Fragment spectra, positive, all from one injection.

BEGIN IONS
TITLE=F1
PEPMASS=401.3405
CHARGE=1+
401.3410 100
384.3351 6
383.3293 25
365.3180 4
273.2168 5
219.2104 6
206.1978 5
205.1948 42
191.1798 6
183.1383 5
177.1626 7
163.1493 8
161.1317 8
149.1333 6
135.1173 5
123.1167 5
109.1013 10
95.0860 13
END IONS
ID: Likely formula C27H44O2 ([M+H]+, ion C27H45O2+). Elutes at 946 s.
Ranked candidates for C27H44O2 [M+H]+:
- CC(=O)C1(C)CCC2C(C)(CCC3(C)C4CC(C)(C)CCC4(C)CCC23C)C1=O (10%)
- CCC1(C)CCCC2(C)C1CCC1(C)C3CCC4C(C)OC(=O)C4C3(C)CCC21 (in silico) (5%)
- CC1(C)CCCC2(C)C1CCC1(C)C2CCC2C(C3(C)CCC(=O)O3)CCC21C (4%)
- something else (81%)

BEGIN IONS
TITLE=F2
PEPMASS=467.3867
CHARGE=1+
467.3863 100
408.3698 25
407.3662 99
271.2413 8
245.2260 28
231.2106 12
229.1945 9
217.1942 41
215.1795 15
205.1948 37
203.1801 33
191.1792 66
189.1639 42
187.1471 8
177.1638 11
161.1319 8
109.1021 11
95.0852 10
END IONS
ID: The ion is C32H51O2+. Elutes at 947 s.

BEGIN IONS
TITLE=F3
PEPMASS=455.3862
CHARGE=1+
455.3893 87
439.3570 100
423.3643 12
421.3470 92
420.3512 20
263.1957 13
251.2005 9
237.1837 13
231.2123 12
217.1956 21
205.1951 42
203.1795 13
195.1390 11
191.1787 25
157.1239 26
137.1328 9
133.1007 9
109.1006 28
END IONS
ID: The ion is C31H51O2+. Elutes at 965 s.

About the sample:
Species: Euphorbia fiherenensis
Acquired on: Maxis II q-TOF
Preparation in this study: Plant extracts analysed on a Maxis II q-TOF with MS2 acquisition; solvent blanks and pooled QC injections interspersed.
Title: Various plant parts
MassIVE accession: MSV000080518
